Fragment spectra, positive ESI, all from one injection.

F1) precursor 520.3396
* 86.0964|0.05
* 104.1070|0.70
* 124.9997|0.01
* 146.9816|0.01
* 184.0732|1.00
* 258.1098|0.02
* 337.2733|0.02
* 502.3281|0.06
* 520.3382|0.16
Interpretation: lysophosphatidylcholine; LPC 18:2; C26H50NO7P; [M+H]+. It comes off at 15.6 min.
Fragment ions: m/z 86.0964 C5H12N+ | m/z 104.1070 C5H14NO+ | m/z 184.0732 C5H15NO4P+ | m/z 502.3281 C26H49NO6P+ (H2O lost) | m/z 520.3382 C26H51NO7P+ (precursor)

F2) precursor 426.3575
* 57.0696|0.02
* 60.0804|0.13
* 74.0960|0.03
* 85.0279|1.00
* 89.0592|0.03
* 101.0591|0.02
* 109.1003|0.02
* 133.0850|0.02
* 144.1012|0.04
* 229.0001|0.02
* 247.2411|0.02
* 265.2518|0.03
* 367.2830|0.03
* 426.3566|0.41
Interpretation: The ion is C25H48NO4+. It comes off at 15.6 min.
Fragment ions: m/z 60.0804 C3H10N+ | m/z 85.0279 C4H5O2+ | m/z 426.3566 C25H48NO4+ (precursor)

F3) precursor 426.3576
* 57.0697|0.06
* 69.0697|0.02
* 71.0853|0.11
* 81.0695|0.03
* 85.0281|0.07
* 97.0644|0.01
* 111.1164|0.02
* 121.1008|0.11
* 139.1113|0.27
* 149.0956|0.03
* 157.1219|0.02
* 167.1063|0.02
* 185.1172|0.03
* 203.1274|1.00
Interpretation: Ion formula probably C25H48NO4+. It comes off at 15.6 min.
Fragment ions: m/z 57.0697 C4H9+ | m/z 71.0853 C5H11+ | m/z 85.0281 C4H5O2+ | m/z 121.1008 C9H13+ | m/z 139.1113 C9H15O+ | m/z 203.1274 C10H19O4+

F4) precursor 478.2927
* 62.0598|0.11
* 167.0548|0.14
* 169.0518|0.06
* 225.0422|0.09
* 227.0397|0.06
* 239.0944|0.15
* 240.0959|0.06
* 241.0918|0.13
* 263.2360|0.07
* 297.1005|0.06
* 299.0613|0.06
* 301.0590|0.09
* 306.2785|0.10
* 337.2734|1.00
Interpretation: [M+H]+ of LPE 18:2, C23H44NO7P (rule-based lipid annotation). It comes off at 15.6 min.
Fragment ions: m/z 62.0598 C2H8NO+ | m/z 263.2360 C18H31O+ | m/z 306.2785 C20H36NO+ (C3H9O6P lost) | m/z 337.2734 C21H37O3+ (C2H8NO4P lost)

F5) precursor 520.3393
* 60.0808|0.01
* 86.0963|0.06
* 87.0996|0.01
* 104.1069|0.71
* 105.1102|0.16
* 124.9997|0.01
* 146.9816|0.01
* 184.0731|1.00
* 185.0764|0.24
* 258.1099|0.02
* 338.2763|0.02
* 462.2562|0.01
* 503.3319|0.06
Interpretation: LPC 18:2, C26H50NO7P, [M+H]+; lysophosphatidylcholine by its class-specific fragments. It comes off at 15.6 min.
Fragment ions: m/z 86.0963 C5H12N+ | m/z 104.1069 C5H14NO+ | m/z 184.0731 C5H15NO4P+

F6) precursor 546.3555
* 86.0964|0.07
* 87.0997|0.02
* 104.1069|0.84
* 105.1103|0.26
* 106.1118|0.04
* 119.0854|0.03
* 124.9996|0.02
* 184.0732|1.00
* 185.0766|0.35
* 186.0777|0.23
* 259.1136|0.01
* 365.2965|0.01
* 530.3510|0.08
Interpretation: Fragments are those of a lysophosphatidylcholine. Mass fits LPC 20:3, C28H52NO7P, as [M+H]+. It comes off at 15.6 min.
Fragment ions: m/z 86.0964 C5H12N+ | m/z 104.1069 C5H14NO+ | m/z 184.0732 C5H15NO4P+

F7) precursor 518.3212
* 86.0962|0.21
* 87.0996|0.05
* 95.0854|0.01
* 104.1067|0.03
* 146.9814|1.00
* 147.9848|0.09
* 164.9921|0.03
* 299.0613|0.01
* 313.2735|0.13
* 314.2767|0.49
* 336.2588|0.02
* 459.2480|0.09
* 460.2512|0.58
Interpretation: The ion is C24H50NNaO7P+. Possibly formed in the source. It comes off at 15.6 min.
Fragment ions: m/z 86.0962 C5H12N+ | m/z 146.9814 C2H5NaO4P+ | m/z 313.2735 C19H37O3+ | m/z 459.2480 C21H41NaO7P+ (C3H9N lost)

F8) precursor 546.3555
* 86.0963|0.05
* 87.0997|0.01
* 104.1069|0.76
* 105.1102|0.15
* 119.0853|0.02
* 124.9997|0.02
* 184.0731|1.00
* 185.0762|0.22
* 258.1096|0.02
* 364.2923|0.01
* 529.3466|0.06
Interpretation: Fragments are those of a lysophosphatidylcholine. Mass fits LPC 20:3, C28H52NO7P, as [M+H]+. It comes off at 15.6 min.
Fragment ions: m/z 86.0963 C5H12N+ | m/z 104.1069 C5H14NO+ | m/z 184.0731 C5H15NO4P+

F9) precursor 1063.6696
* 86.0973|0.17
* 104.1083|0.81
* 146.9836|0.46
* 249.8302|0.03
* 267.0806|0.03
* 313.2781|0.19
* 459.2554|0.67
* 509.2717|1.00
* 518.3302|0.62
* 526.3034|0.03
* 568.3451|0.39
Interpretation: No annotation. It comes off at 15.6 min.

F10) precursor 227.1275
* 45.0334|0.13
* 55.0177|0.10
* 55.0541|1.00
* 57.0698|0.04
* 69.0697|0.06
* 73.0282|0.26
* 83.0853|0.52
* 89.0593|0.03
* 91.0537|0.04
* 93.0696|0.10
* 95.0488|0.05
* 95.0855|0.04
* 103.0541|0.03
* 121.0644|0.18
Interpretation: Ion C12H19O4+, likely [M+H]+ of C12H18O4; structure open. It comes off at 15.6 min.
Candidates for C12H18O4 [M+H]+, with the chance of each: 1,6-Bis(acryloyloxy)hexane, C=CC(=O)OCCCCCCOC(=O)C=C 0.47 | (3-methyl-5-prop-2-enoyloxypentyl) prop-2-enoate, C=CC(=O)OCCC(C)CCOC(=O)C=C 0.07 | 2-prop-2-enoyloxyhexyl prop-2-enoate, C=CC(=O)OCC(CCCC)OC(=O)C=C 0.04 | 5-prop-2-enoyloxyhexyl prop-2-enoate, C=CC(=O)OCCCCC(C)OC(=O)C=C 0.04 | not listed 0.38
Fragment ions: m/z 45.0334 C2H5O+ (C10H14O3 lost) | m/z 55.0177 C3H3O+ (C9H16O3 lost) | m/z 55.0541 C4H7+ (C8H12O4 lost) | m/z 57.0698 C4H9+ (C8H10O4 lost) | m/z 69.0697 C5H9+ (C7H10O4 lost) | m/z 73.0282 C3H5O2+ (C9H14O2 lost) | m/z 83.0853 C6H11+ (C6H8O4 lost) | m/z 93.0696 C7H9+ (C5H10O4 lost) | m/z 95.0488 C6H7O+ (C6H12O3 lost) | m/z 121.0644 C8H9O+ (C4H10O3 lost)

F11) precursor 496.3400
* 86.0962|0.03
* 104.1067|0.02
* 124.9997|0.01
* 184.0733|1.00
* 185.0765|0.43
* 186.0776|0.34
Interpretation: The ion is C24H51NO7P+. It comes off at 15.6 min.
Fragment ions: m/z 184.0733 C5H15NO4P+

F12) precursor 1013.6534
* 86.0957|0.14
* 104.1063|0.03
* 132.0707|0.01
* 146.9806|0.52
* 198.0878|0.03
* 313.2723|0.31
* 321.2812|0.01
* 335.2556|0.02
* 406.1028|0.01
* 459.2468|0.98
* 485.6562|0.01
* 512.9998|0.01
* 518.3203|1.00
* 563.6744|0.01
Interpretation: The ion is C48H100N2NaO14P2+. It comes off at 15.6 min.
Fragment ions: m/z 86.0957 C5H12N+ | m/z 518.3203 C24H50NNaO7P+

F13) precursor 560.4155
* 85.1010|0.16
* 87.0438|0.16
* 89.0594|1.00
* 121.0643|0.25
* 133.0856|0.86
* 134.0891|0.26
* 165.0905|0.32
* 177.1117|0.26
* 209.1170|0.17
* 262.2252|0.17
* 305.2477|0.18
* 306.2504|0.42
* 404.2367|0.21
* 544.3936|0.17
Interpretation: Ion C30H58NO8+, likely [M+NH4]+ of C30H54O8; structure open. It comes off at 15.5 min.
Candidates for C30H54O8 [M+NH4]+, with the chance of each: CCCCCCCCCCc1ccc(OCCOCCOCCOCCOCCOCCOCCO)cc1 (in silico) 0.12 | not listed 0.88
Fragment ions: m/z 85.1010 C6H13+ | m/z 87.0438 C4H7O2+ | m/z 121.0643 C8H9O+ | m/z 165.0905 C10H13O2+ | m/z 209.1170 C12H17O3+ | m/z 305.2477 C20H33O2+

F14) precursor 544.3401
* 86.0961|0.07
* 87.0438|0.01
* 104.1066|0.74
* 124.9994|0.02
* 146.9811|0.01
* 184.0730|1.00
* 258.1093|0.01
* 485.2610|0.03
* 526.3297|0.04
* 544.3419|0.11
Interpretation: Level 3: LPC 20:4 | C28H50NO7P | [M+H]+. It comes off at 15.6 min.
Fragment ions: m/z 86.0961 C5H12N+ | m/z 104.1066 C5H14NO+ | m/z 184.0730 C5H15NO4P+ | m/z 544.3419 C28H51NO7P+ (precursor)

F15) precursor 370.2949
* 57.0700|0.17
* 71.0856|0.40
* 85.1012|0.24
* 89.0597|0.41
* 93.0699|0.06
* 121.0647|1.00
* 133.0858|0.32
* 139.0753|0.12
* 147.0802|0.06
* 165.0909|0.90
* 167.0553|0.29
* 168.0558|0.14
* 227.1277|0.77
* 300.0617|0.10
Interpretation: Ion C21H40NO4+, likely [M+NH4]+ of C21H36O4; structure open. Class: Phenol ethers. It comes off at 15.7 min.
Candidates for C21H36O4 [M+NH4]+, with the chance of each: CCCCCCC(C)(C)c1ccc(OCCOCCOCCO)cc1 0.29 | not listed 0.71
Fragment ions: m/z 57.0700 C4H9+ | m/z 71.0856 C5H11+ | m/z 85.1012 C6H13+ | m/z 93.0699 C7H9+ | m/z 121.0647 C8H9O+ | m/z 139.0753 C8H11O2+ | m/z 147.0802 C10H11O+ | m/z 165.0909 C10H13O2+ | m/z 227.1277 C12H19O4+ (C9H21N lost)

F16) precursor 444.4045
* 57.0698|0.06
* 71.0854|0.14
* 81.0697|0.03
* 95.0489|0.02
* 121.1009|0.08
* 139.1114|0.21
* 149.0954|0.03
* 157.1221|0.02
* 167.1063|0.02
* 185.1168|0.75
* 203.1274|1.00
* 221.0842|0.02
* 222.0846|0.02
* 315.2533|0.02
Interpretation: Ion C26H54NO4+, likely [M+NH4]+ of C26H50O4; structure open. It comes off at 15.6 min.
Candidates for C26H50O4 [M+NH4]+, with the chance of each: bis (2ethylhexyl) sebacate, CCCCC(CC)COC(=O)CCCCCCCCC(=O)OCC(CC)CCCC 0.22 | Dioctyl sebacate, CCCCCCCCOC(=O)CCCCCCCCC(=O)OCCCCCCCC 0.08 | not listed 0.70
Fragment ions: m/z 57.0698 C4H9+ | m/z 71.0854 C5H11+ | m/z 121.1009 C9H13+ | m/z 139.1114 C9H15O+ | m/z 185.1168 C10H17O3+ | m/z 203.1274 C10H19O4+

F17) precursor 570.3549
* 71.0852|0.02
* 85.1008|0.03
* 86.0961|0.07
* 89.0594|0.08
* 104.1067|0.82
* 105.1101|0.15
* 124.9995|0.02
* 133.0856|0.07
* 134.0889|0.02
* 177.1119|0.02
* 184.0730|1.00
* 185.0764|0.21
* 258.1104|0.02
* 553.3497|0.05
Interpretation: [M+H]+ of LPC 22:5, C30H52NO7P (rule-based lipid annotation). It comes off at 15.6 min.
Fragment ions: m/z 86.0961 C5H12N+ | m/z 104.1067 C5H14NO+ | m/z 184.0730 C5H15NO4P+

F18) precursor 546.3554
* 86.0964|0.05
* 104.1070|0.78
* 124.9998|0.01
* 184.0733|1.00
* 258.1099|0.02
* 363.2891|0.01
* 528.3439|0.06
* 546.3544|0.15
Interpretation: Fragments are those of a lysophosphatidylcholine. Mass fits LPC 20:3, C28H52NO7P, as [M+H]+. It comes off at 15.6 min.
Fragment ions: m/z 86.0964 C5H12N+ | m/z 104.1070 C5H14NO+ | m/z 184.0733 C5H15NO4P+ | m/z 528.3439 C28H51NO6P+ (H2O lost) | m/z 546.3544 C28H53NO7P+ (precursor)

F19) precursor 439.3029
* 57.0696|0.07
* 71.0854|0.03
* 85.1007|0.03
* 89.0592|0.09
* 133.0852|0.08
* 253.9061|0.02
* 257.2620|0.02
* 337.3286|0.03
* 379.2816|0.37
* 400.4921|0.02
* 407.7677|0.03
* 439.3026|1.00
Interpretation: Ion C23H44NaO6+, likely [M+Na]+ of C23H44O6; structure open. It comes off at 15.5 min.
Fragment ions: m/z 57.0696 C4H9+ | m/z 71.0854 C5H11+ | m/z 85.1007 C6H13+ | m/z 379.2816 C21H40NaO4+ (C2H4O2 lost) | m/z 439.3026 C23H44NaO6+ (precursor)

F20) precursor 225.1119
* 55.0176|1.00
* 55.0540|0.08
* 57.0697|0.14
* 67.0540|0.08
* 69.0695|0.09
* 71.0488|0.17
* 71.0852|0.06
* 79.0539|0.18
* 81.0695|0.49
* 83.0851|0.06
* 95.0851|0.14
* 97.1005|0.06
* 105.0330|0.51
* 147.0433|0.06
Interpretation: Ion C12H17O4+, likely [M+H]+ of C12H16O4; structure open. It comes off at 15.6 min.
Candidates for C12H16O4 [M+H]+, with the chance of each: (2-prop-2-enoyloxycyclohexyl) prop-2-enoate, C=CC(=O)OC1CCCCC1OC(=O)C=C 0.08 | (4-prop-2-enoyloxycyclohexyl) prop-2-enoate, C=CC(=O)OC1CCC(OC(=O)C=C)CC1 0.08 | (3-prop-2-enoyloxycyclohexyl) prop-2-enoate, C=CC(=O)OC1CCCC(OC(=O)C=C)C1 0.03 | not listed 0.81
Fragment ions: m/z 55.0176 C3H3O+ (C9H14O3 lost) | m/z 55.0540 C4H7+ (C8H10O4 lost) | m/z 57.0697 C4H9+ (C8H8O4 lost) | m/z 67.0540 C5H7+ (C7H10O4 lost) | m/z 69.0695 C5H9+ (C7H8O4 lost) | m/z 71.0488 C4H7O+ (C8H10O3 lost) | m/z 71.0852 C5H11+ (C7H6O4 lost) | m/z 79.0539 C6H7+ (C6H10O4 lost) | m/z 81.0695 C6H9+ (C6H8O4 lost) | m/z 83.0851 C6H11+ (C6H6O4 lost) | m/z 95.0851 C7H11+ (C5H6O4 lost) | m/z 97.1005 C7H13+ (C5H4O4 lost) | m/z 105.0330 C7H5O+ (C5H12O3 lost) | m/z 147.0433 C9H7O2+ (C3H10O2 lost)

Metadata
Species: Homo sapiens
Instrument: Orbitrap Eclipse
Material: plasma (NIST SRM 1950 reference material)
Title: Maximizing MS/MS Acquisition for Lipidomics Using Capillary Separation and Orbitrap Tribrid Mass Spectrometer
